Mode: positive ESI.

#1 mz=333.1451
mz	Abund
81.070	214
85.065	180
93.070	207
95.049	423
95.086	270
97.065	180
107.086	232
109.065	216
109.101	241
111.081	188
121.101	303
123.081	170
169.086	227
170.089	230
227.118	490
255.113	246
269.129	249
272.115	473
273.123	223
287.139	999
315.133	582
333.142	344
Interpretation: Ion formula probably C17H21N2O5+. (p = 0.81). RT = 4.1 min.
Peak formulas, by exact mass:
- 333.142 precursor
- 315.133 C17H19N2O4+ (loss of H2O)
- 287.139 C16H19N2O3+ (loss of CH2O2)
- 273.123 C15H17N2O3+ (loss of C2H4O2)
- 272.115 C15H16N2O3+•
- 269.129 C16H17N2O2+ (loss of CH2O2 + H2O)
- 255.113 C15H15N2O2+ (loss of C2H6O3)
- 227.118 C14H15N2O+ (loss of C3H6O4)
- 169.086 C9H13O3+ (loss of C8H8N2O2)
- 123.081 C8H11O+
- 121.101 C9H13+
- 111.081 C7H11O+
- 109.101 C8H13+
- 109.065 C7H9O+
- 107.086 C8H11+
- 97.065 C6H9O+
- 95.086 C7H11+
- 95.049 C6H7O+
- 93.070 C7H9+
- 85.065 C5H9O+
- 81.070 C6H9+

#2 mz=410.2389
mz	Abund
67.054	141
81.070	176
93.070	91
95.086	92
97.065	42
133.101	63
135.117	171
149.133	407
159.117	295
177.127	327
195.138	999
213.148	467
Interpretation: Likely formula C18H32O9 ([M+NH4]+, ion C18H36NO9+). (p = 0.97). RT = 3.7 min.
Peak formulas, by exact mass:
- 213.148 C12H21O3+ (loss of C6H15NO6)
- 195.138 C12H19O2+
- 177.127 C12H17O+
- 159.117 C12H15+
- 149.133 C11H17+
- 135.117 C10H15+
- 133.101 C10H13+
- 97.065 C6H9O+
- 95.086 C7H11+
- 93.070 C7H9+
- 81.070 C6H9+
- 67.054 C5H7+

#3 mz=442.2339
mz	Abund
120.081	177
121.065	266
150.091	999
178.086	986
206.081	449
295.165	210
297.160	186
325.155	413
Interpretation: Likely formula C24H31N3O5 ([M+H]+, ion C24H32N3O5+). (p = 0.99). RT = 3.7 min.
Peak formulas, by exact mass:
- 325.155 C19H21N2O3+ (loss of C5H11NO2)
- 297.160 C18H21N2O2+ (loss of C6H11NO3)
- 295.165 C15H23N2O4+ (loss of C9H9NO)
- 206.081 C11H12NO3+
- 178.086 C10H12NO2+
- 150.091 C9H12NO+
- 121.065 C8H9O+
- 120.081 C8H10N+

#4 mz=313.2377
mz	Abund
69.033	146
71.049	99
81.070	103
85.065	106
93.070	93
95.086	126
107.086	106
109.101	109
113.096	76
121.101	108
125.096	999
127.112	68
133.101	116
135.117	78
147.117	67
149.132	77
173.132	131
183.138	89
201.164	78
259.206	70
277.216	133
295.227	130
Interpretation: Ion formula C18H33O4+; adduct and structure open. (p = 1.00). RT = 4.2 min.
Peak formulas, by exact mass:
- 295.227 C18H31O3+ (loss of H2O)
- 277.216 C18H29O2+ (loss of 2 H2O)
- 259.206 C18H27O+ (loss of 3 H2O)
- 201.164 C15H21+ (loss of C3H12O4)
- 183.138 C11H19O2+ (loss of C7H14O2)
- 149.132 C11H17+ (loss of C7H16O4)
- 147.117 C11H15+ (loss of C7H18O4)
- 135.117 C10H15+ (loss of C8H18O4)
- 133.101 C10H13+ (loss of C8H20O4)
- 127.112 C8H15O+ (loss of C10H18O3)
- 125.096 C8H13O+ (loss of C10H20O3)
- 121.101 C9H13+ (loss of C9H20O4)
- 113.096 C7H13O+
- 109.101 C8H13+
- 107.086 C8H11+
- 95.086 C7H11+
- 93.070 C7H9+
- 85.065 C5H9O+
- 81.070 C6H9+
- 71.049 C4H7O+
- 69.033 C4H5O+

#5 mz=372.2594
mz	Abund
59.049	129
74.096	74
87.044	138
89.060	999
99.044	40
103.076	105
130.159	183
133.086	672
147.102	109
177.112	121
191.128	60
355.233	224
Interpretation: Likely formula C16H34O8 ([M+NH4]+, ion C16H38NO8+). Likely class: Organooxygen compounds. (p = 0.97). RT = 3.6 min.
Candidates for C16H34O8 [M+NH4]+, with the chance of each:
- COCCOCCOCCOCCOCCOCCOCCOC 8%
- CC(O)COC(C)COCCOCCOCCOCCOCCO (in silico) 6%
- OCCCOCCOCCOCCOCCOCCOCCCO 4%
- something else 82%
Peak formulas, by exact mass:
- 355.233 C16H35O8+ (loss of NH3)
- 191.128 C9H19O4+ (loss of C7H19NO4)
- 177.112 C8H17O4+ (loss of C8H21NO4)
- 147.102 C7H15O3+
- 133.086 C6H13O3+
- 103.076 C5H11O2+
- 99.044 C5H7O2+
- 89.060 C4H9O2+
- 87.044 C4H7O2+
- 59.049 C3H7O+

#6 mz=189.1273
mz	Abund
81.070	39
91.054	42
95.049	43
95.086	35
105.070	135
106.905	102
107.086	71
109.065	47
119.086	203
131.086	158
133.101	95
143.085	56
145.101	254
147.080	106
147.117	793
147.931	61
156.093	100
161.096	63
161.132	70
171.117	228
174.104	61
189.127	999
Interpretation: Ion formula C13H17O+; adduct and structure open. (p = 1.00). RT = 4.2 min.
Peak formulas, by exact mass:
- 189.127 precursor
- 171.117 C13H15+ (loss of H2O)
- 161.132 C12H17+ (loss of CO)
- 161.096 C11H13O+ (loss of C2H4)
- 156.093 C12H12+•
- 147.117 C11H15+ (loss of C2H2O)
- 147.080 C10H11O+ (loss of C3H6)
- 145.101 C11H13+ (loss of C2H4O)
- 143.085 C11H11+ (loss of C2H6O)
- 133.101 C10H13+ (loss of C3H4O)
- 131.086 C10H11+ (loss of C3H6O)
- 119.086 C9H11+ (loss of C4H6O)
- 109.065 C7H9O+ (loss of C6H8)
- 107.086 C8H11+ (loss of C5H6O)
- 105.070 C8H9+ (loss of C5H8O)
- 95.086 C7H11+ (loss of C6H6O)
- 95.049 C6H7O+ (loss of C7H10)
- 91.054 C7H7+ (loss of C6H10O)
- 81.070 C6H9+ (loss of C7H8O)

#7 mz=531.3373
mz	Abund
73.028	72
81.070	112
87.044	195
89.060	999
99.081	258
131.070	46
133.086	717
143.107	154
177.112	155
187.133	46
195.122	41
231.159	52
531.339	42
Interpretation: Ion formula C24H51O12+; adduct and structure open. Likely class: Organooxygen compounds. (p = 0.98). RT = 4.0 min.
Peak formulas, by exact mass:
- 531.339 precursor
- 231.159 C12H23O4+
- 195.122 C8H19O5+
- 187.133 C10H19O3+
- 177.112 C8H17O4+
- 143.107 C8H15O2+
- 133.086 C6H13O3+
- 131.070 C6H11O3+
- 99.081 C6H11O+
- 89.060 C4H9O2+
- 87.044 C4H7O2+
- 81.070 C6H9+
- 73.028 C3H5O2+

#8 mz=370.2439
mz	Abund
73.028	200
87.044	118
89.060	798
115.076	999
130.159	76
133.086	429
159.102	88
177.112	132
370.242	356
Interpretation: Likely formula C16H32O8 ([M+NH4]+, ion C16H36NO8+). (p = 0.96). RT = 3.6 min.
Peak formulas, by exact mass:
- 370.242 precursor
- 177.112 C8H17O4+ (loss of C8H19NO4)
- 159.102 C8H15O3+
- 133.086 C6H13O3+
- 115.076 C6H11O2+
- 89.060 C4H9O2+
- 87.044 C4H7O2+
- 73.028 C3H5O2+

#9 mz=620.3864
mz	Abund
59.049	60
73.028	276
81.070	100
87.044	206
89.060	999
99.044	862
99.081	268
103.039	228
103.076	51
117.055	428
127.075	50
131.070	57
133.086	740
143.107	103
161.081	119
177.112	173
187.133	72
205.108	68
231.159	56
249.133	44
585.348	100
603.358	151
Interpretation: Likely formula C27H54O14 ([M+NH4]+, ion C27H58NO14+). (p = 0.99). RT = 4.2 min.
Peak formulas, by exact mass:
- 603.358 C27H55O14+ (loss of NH3)
- 585.348 C27H53O13+ (loss of H2O + NH3)
- 249.133 C11H21O6+
- 231.159 C12H23O4+
- 205.108 C9H17O5+
- 187.133 C10H19O3+
- 177.112 C8H17O4+
- 161.081 C7H13O4+
- 143.107 C8H15O2+
- 133.086 C6H13O3+
- 131.070 C6H11O3+
- 127.075 C7H11O2+
- 117.055 C5H9O3+
- 103.076 C5H11O2+
- 103.039 C4H7O3+
- 99.081 C6H11O+
- 99.044 C5H7O2+
- 89.060 C4H9O2+
- 87.044 C4H7O2+
- 81.070 C6H9+
- 73.028 C3H5O2+
- 59.049 C3H7O+

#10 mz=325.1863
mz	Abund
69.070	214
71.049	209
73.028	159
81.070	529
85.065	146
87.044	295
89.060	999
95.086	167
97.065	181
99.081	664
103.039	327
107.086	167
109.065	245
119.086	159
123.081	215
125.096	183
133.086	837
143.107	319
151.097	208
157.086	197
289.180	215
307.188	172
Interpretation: Likely formula C14H28O8 ([M+H]+, ion C14H29O8+). (p = 0.93). RT = 3.6 min.
Peak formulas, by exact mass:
- 157.086 C8H13O3+ (loss of C6H16O5)
- 151.097 C6H15O4+ (loss of C8H14O4)
- 143.107 C8H15O2+ (loss of C6H14O6)
- 133.086 C6H13O3+ (loss of C8H16O5)
- 125.096 C8H13O+
- 123.081 C8H11O+
- 119.086 C9H11+
- 109.065 C7H9O+
- 107.086 C8H11+
- 103.039 C4H7O3+
- 99.081 C6H11O+
- 97.065 C6H9O+
- 95.086 C7H11+
- 89.060 C4H9O2+
- 87.044 C4H7O2+
- 85.065 C5H9O+
- 81.070 C6H9+
- 73.028 C3H5O2+
- 71.049 C4H7O+
- 69.070 C5H9+

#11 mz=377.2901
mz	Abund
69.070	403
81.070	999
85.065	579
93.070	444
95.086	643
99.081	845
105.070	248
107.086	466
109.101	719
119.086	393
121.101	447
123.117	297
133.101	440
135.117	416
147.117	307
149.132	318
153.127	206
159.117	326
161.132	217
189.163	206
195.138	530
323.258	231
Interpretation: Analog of 13,14-dihydro Prostaglandin F1-alpha (CCCCCC(O)CCC1C(O)CC(O)C1CCCCCCC(=O)O); mass difference +18.0106, +H2O. (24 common, 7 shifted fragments) That gives C20H41O6+. The link is tentative. RT = 4.3 min.
Peak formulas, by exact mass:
- 323.258 C20H35O3+ (loss of 3 H2O)
- 189.163 C14H21+ (loss of C6H20O6)
- 161.132 C12H17+
- 159.117 C12H15+
- 153.127 C10H17O+
- 149.132 C11H17+
- 147.117 C11H15+
- 135.117 C10H15+
- 133.101 C10H13+
- 123.117 C9H15+
- 121.101 C9H13+
- 119.086 C9H11+
- 109.101 C8H13+
- 107.086 C8H11+
- 105.070 C8H9+
- 99.081 C6H11O+
- 95.086 C7H11+
- 93.070 C7H9+
- 85.065 C5H9O+
- 81.070 C6H9+
- 69.070 C5H9+

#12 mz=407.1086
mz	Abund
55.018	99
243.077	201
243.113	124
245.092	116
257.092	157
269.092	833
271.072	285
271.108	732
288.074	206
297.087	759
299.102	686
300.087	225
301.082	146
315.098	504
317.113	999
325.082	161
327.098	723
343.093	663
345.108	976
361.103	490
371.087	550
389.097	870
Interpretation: Likely formula C18H18N2O9 ([M+H]+, ion C18H19N2O9+). (p = 0.94). RT = 3.5 min.
Peak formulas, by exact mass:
- 389.097 C18H17N2O8+ (loss of H2O)
- 371.087 C18H15N2O7+ (loss of 2 H2O)
- 361.103 C17H17N2O7+ (loss of CH2O2)
- 345.108 C17H17N2O6+ (loss of CH2O3)
- 343.093 C17H15N2O6+ (loss of CH2O2 + H2O)
- 327.098 C17H15N2O5+ (loss of CH4O4)
- 325.082 C17H13N2O5+ (loss of CH6O4)
- 317.113 C16H17N2O5+ (loss of C2H2O4)
- 315.098 C16H15N2O5+ (loss of C2H4O4)
- 301.082 C15H13N2O5+ (loss of C3H6O4)
- 300.087 C16H14NO5+ (loss of C2H5NO4)
- 299.102 C16H15N2O4+ (loss of C2H4O5)
- 297.087 C16H13N2O4+ (loss of C2H6O5)
- 288.074 C14H12N2O5+•
- 271.108 C15H15N2O3+ (loss of C3H4O6)
- 271.072 C14H11N2O4+ (loss of C4H8O5)
- 269.092 C15H13N2O3+ (loss of C3H6O6)
- 257.092 C14H13N2O3+ (loss of C4H6O6)
- 245.092 C13H13N2O3+ (loss of C5H6O6)
- 243.113 C14H15N2O2+ (loss of C4H4O7)
- 243.077 C13H11N2O3+ (loss of C5H8O6)
- 55.018 C3H3O+

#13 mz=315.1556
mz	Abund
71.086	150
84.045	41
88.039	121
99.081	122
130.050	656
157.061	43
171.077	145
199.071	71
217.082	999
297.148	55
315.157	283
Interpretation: Ion formula C14H23N2O6+; adduct and structure open. Likely class: Carboxylic acids and derivatives. (p = 1.00). RT = 3.7 min.
Peak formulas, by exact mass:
- 315.157 precursor
- 217.082 C8H13N2O5+ (loss of C6H10O)
- 199.071 C8H11N2O4+ (loss of C6H12O2)
- 171.077 C7H11N2O3+ (loss of C7H12O3)
- 157.061 C6H9N2O3+ (loss of C8H14O3)
- 130.050 C5H8NO3+ (loss of C9H15NO3)
- 99.081 C6H11O+
- 88.039 C3H6NO2+
- 84.045 C4H6NO+
- 71.086 C5H11+

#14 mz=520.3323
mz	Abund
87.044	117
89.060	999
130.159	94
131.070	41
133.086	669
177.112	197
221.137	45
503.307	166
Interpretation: Ion formula C22H50NO12+; adduct and structure open. Likely class: Organooxygen compounds. (p = 0.98). RT = 3.5 min.
Peak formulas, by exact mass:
- 503.307 C22H47O12+ (loss of NH3)
- 177.112 C8H17O4+
- 133.086 C6H13O3+
- 131.070 C6H11O3+
- 89.060 C4H9O2+
- 87.044 C4H7O2+

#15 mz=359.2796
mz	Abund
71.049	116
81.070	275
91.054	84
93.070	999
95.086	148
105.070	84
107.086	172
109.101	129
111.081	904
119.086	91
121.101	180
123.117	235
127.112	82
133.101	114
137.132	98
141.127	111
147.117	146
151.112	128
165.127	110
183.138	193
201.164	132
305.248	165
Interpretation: Likely formula C20H38O5 ([M+H]+, ion C20H39O5+). (p = 0.95). RT = 3.9 min.
Peak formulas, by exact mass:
- 305.248 C20H33O2+ (loss of 3 H2O)
- 183.138 C11H19O2+ (loss of C9H20O3)
- 165.127 C11H17O+ (loss of C9H22O4)
- 151.112 C10H15O+
- 147.117 C11H15+
- 141.127 C9H17O+
- 137.132 C10H17+
- 133.101 C10H13+
- 127.112 C8H15O+
- 123.117 C9H15+
- 121.101 C9H13+
- 119.086 C9H11+
- 111.081 C7H11O+
- 109.101 C8H13+
- 107.086 C8H11+
- 105.070 C8H9+
- 95.086 C7H11+
- 93.070 C7H9+
- 91.054 C7H7+
- 81.070 C6H9+
- 71.049 C4H7O+

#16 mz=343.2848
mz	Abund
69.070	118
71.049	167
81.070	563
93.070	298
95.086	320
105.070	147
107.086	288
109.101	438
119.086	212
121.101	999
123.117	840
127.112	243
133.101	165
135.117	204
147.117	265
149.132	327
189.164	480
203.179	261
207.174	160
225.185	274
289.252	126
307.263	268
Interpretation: Likely formula C20H38O4 ([M+H]+, ion C20H39O4+). (p = 0.81). RT = 4.3 min.
Peak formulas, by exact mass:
- 307.263 C20H35O2+ (loss of 2 H2O)
- 289.252 C20H33O+ (loss of 3 H2O)
- 225.185 C14H25O2+ (loss of C6H14O2)
- 149.132 C11H17+ (loss of C9H22O4)
- 147.117 C11H15+ (loss of C9H24O4)
- 135.117 C10H15+
- 133.101 C10H13+
- 127.112 C8H15O+
- 123.117 C9H15+
- 121.101 C9H13+
- 119.086 C9H11+
- 109.101 C8H13+
- 107.086 C8H11+
- 105.070 C8H9+
- 95.086 C7H11+
- 93.070 C7H9+
- 81.070 C6H9+
- 71.049 C4H7O+
- 69.070 C5H9+

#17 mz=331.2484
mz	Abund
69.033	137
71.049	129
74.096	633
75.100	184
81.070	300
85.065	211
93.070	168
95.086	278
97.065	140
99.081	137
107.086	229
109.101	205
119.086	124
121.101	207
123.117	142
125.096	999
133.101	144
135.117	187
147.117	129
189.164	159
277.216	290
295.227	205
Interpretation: Likely formula C18H34O5 ([M+H]+, ion C18H35O5+). (p = 0.91). RT = 4.2 min.
Peak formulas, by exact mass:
- 295.227 C18H31O3+ (loss of 2 H2O)
- 277.216 C18H29O2+ (loss of 3 H2O)
- 147.117 C11H15+ (loss of C7H20O5)
- 135.117 C10H15+ (loss of C8H20O5)
- 133.101 C10H13+ (loss of C8H22O5)
- 125.096 C8H13O+
- 123.117 C9H15+
- 121.101 C9H13+
- 119.086 C9H11+
- 109.101 C8H13+
- 107.086 C8H11+
- 99.081 C6H11O+
- 97.065 C6H9O+
- 95.086 C7H11+
- 93.070 C7H9+
- 85.065 C5H9O+
- 81.070 C6H9+
- 71.049 C4H7O+
- 69.033 C4H5O+

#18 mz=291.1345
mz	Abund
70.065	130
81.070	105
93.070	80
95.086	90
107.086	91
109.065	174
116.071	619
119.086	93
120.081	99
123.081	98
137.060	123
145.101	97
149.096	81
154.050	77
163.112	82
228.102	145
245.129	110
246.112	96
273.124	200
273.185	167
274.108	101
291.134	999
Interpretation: Ion formula C15H19N2O4+; adduct and structure open. Likely class: Carboxylic acids and derivatives. (p = 1.00). RT = 4.0 min.
Peak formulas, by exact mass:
- 291.134 precursor
- 274.108 C15H16NO4+ (loss of NH3)
- 273.124 C15H17N2O3+ (loss of H2O)
- 246.112 C14H16NO3+ (loss of CH3NO)
- 245.129 C14H17N2O2+ (loss of CH2O2)
- 228.102 C14H14NO2+ (loss of CH5NO2)
- 163.112 C11H15O+ (loss of C4H4N2O3)
- 154.050 C7H8NO3+ (loss of C8H11NO)
- 149.096 C10H13O+ (loss of C5H6N2O3)
- 145.101 C11H13+ (loss of C4H6N2O4)
- 137.060 C8H9O2+ (loss of C7H10N2O2)
- 123.081 C8H11O+ (loss of C7H8N2O3)
- 120.081 C8H10N+ (loss of C7H9NO4)
- 119.086 C9H11+ (loss of C6H8N2O4)
- 116.071 C5H10NO2+ (loss of C10H9NO2)
- 109.065 C7H9O+ (loss of C8H10N2O3)
- 107.086 C8H11+ (loss of C7H8N2O4)
- 95.086 C7H11+ (loss of C8H8N2O4)
- 93.070 C7H9+ (loss of C8H10N2O4)
- 81.070 C6H9+
- 70.065 C4H8N+

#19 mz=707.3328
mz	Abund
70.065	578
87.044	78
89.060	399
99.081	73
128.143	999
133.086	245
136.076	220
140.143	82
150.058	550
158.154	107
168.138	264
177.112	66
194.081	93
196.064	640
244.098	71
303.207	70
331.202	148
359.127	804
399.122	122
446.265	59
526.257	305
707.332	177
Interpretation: Likely formula C34H50N4O10S ([M+H]+, ion C34H51N4O10S+). (p = 0.99). RT = 4.2 min.
Candidates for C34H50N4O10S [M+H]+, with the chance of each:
- CCCCCCCC(N)C(O)C(=O)NC(Cc1ccc(O)cc1)C(=O)N(C)C(CCS(C)(=O)=O)C(=O)NC(Cc1ccc(O)cc1)C(=O)O (in silico) 21%
- something else 79%
Peak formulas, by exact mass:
- 707.332 precursor
- 526.257 C25H40N3O7S+ (loss of C9H11NO3)
- 446.265 C24H36N3O5+
- 399.122 C17H23N2O7S+
- 331.202 C19H27N2O3+
- 303.207 C18H27N2O2+
- 244.098 C14H14NO3+
- 196.064 C6H14NO4S+
- 194.081 C10H12NO3+
- 168.138 C10H18NO+
- 158.154 C9H20NO+
- 150.058 C5H12NO2S+
- 140.143 C9H18N+
- 136.076 C8H10NO+
- 128.143 C8H18N+
- 99.081 C6H11O+
- 87.044 C4H7O2+
- 70.065 C4H8N+

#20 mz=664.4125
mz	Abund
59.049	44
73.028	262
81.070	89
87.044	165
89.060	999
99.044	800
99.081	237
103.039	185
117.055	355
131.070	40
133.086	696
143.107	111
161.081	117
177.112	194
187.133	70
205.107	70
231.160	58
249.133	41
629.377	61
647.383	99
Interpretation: Likely formula C29H58O15 ([M+NH4]+, ion C29H62NO15+). (p = 0.96). RT = 4.3 min.
Peak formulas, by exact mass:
- 647.383 C29H59O15+ (loss of NH3)
- 249.133 C11H21O6+
- 231.160 C12H23O4+
- 205.107 C9H17O5+
- 187.133 C10H19O3+
- 177.112 C8H17O4+
- 161.081 C7H13O4+
- 143.107 C8H15O2+
- 133.086 C6H13O3+
- 131.070 C6H11O3+
- 117.055 C5H9O3+
- 103.039 C4H7O3+
- 99.081 C6H11O+
- 99.044 C5H7O2+
- 89.060 C4H9O2+
- 87.044 C4H7O2+
- 81.070 C6H9+
- 73.028 C3H5O2+
- 59.049 C3H7O+

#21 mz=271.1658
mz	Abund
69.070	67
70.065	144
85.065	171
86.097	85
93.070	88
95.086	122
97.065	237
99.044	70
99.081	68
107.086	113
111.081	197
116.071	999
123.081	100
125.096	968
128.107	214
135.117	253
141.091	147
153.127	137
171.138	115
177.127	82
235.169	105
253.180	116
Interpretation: Ion formula C13H23N2O4+; adduct and structure open. Likely class: Carboxylic acids and derivatives. (p = 1.00). RT = 3.7 min.
Peak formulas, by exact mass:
- 177.127 C12H17O+ (loss of CH6N2O3)
- 171.138 C10H19O2+ (loss of C3H4N2O2)
- 153.127 C10H17O+ (loss of C3H6N2O3)
- 141.091 C8H13O2+ (loss of C5H10N2O2)
- 135.117 C10H15+ (loss of C3H8N2O4)
- 128.107 C7H14NO+ (loss of C6H9NO3)
- 125.096 C8H13O+ (loss of C5H10N2O3)
- 123.081 C8H11O+ (loss of C5H12N2O3)
- 116.071 C5H10NO2+ (loss of C8H13NO2)
- 111.081 C7H11O+ (loss of C6H12N2O3)
- 107.086 C8H11+ (loss of C5H12N2O4)
- 99.081 C6H11O+ (loss of C7H12N2O3)
- 99.044 C5H7O2+ (loss of C8H16N2O2)
- 97.065 C6H9O+ (loss of C7H14N2O3)
- 95.086 C7H11+ (loss of C6H12N2O4)
- 93.070 C7H9+ (loss of C6H14N2O4)
- 86.097 C5H12N+ (loss of C8H11NO4)
- 85.065 C5H9O+ (loss of C8H14N2O3)
- 70.065 C4H8N+
- 69.070 C5H9+

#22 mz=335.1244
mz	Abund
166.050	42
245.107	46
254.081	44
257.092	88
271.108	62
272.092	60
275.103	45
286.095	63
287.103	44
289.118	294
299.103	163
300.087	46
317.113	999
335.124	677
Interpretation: Likely formula C16H18N2O6 ([M+H]+, ion C16H19N2O6+). (p = 0.84). RT = 3.3 min.
Peak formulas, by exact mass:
- 335.124 precursor
- 317.113 C16H17N2O5+ (loss of H2O)
- 300.087 C16H14NO5+ (loss of H2O + NH3)
- 299.103 C16H15N2O4+ (loss of 2 H2O)
- 289.118 C15H17N2O4+ (loss of CH2O2)
- 287.103 C15H15N2O4+ (loss of CH4O2)
- 275.103 C14H15N2O4+ (loss of C2H4O2)
- 272.092 C15H14NO4+ (loss of CH5NO2)
- 271.108 C15H15N2O3+ (loss of CH2O2 + H2O)
- 257.092 C14H13N2O3+ (loss of C2H6O3)
- 254.081 C15H12NO3+ (loss of CH7NO3)
- 166.050 C8H8NO3+ (loss of C8H11NO3)

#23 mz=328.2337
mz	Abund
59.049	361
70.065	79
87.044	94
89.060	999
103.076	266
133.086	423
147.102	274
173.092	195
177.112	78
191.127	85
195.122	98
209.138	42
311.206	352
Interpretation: Likely formula C14H30O7 ([M+NH4]+, ion C14H34NO7+). Likely class: Organooxygen compounds. (p = 0.97). RT = 3.4 min.
Candidates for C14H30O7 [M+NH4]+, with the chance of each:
- OCCCOCCOCCOCCOCCOCCCO 10%
- OCCCOCCCOCCOCCOCCOCCO (in silico) 5%
- CC(O)COC(C)COCCOCCOCCOCCO (in silico) 4%
- something else 81%
Peak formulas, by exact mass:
- 311.206 C14H31O7+ (loss of NH3)
- 209.138 C9H21O5+ (loss of C5H13NO2)
- 195.122 C8H19O5+ (loss of C6H15NO2)
- 177.112 C8H17O4+ (loss of C6H17NO3)
- 147.102 C7H15O3+ (loss of C7H19NO4)
- 133.086 C6H13O3+ (loss of C8H21NO4)
- 103.076 C5H11O2+
- 89.060 C4H9O2+
- 87.044 C4H7O2+
- 59.049 C3H7O+

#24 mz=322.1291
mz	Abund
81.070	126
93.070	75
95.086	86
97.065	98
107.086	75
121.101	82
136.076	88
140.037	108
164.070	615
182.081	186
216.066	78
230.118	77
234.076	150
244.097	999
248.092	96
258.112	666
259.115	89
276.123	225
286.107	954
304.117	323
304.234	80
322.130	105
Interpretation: Likely formula C16H19NO6 ([M+H]+, ion C16H20NO6+). (p = 0.93). RT = 4.3 min.
Peak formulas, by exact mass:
- 322.130 precursor
- 286.107 C16H16NO4+ (loss of 2 H2O)
- 276.123 C15H18NO4+ (loss of CH2O2)
- 258.112 C15H16NO3+ (loss of CH2O2 + H2O)
- 248.092 C13H14NO4+ (loss of C3H6O2)
- 244.097 C14H14NO3+ (loss of C2H6O3)
- 234.076 C12H12NO4+ (loss of C4H8O2)
- 230.118 C14H16NO2+ (loss of C2H4O4)
- 216.066 C12H10NO3+ (loss of C4H10O3)
- 182.081 C9H12NO3+ (loss of C7H8O3)
- 164.070 C9H10NO2+ (loss of C7H10O4)
- 136.076 C8H10NO+ (loss of C8H10O5)
- 121.101 C9H13+
- 107.086 C8H11+
- 97.065 C6H9O+
- 95.086 C7H11+
- 93.070 C7H9+
- 81.070 C6H9+

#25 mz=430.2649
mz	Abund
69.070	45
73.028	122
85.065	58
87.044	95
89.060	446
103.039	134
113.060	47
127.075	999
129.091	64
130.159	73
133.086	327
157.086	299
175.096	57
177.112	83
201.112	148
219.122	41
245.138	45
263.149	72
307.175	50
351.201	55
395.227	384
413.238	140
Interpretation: Likely formula C18H36O10 ([M+NH4]+, ion C18H40NO10+). (p = 0.97). RT = 3.6 min.
Peak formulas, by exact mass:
- 413.238 C18H37O10+ (loss of NH3)
- 395.227 C18H35O9+ (loss of H2O + NH3)
- 351.201 C16H31O8+ (loss of C2H9NO2)
- 219.122 C10H19O5+
- 201.112 C10H17O4+
- 177.112 C8H17O4+
- 175.096 C8H15O4+
- 157.086 C8H13O3+
- 133.086 C6H13O3+
- 129.091 C7H13O2+
- 127.075 C7H11O2+
- 113.060 C6H9O2+
- 103.039 C4H7O3+
- 89.060 C4H9O2+
- 87.044 C4H7O2+
- 85.065 C5H9O+
- 73.028 C3H5O2+
- 69.070 C5H9+

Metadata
Species named by the depositors: Cyanobacteria
Mass spectrometer: Q Exactive
Preparation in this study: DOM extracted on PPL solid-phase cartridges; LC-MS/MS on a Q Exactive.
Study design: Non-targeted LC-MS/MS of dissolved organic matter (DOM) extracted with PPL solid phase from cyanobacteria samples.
Material: dissolved organic matter PPL extract
Extract: PPL solid phase extraction
Data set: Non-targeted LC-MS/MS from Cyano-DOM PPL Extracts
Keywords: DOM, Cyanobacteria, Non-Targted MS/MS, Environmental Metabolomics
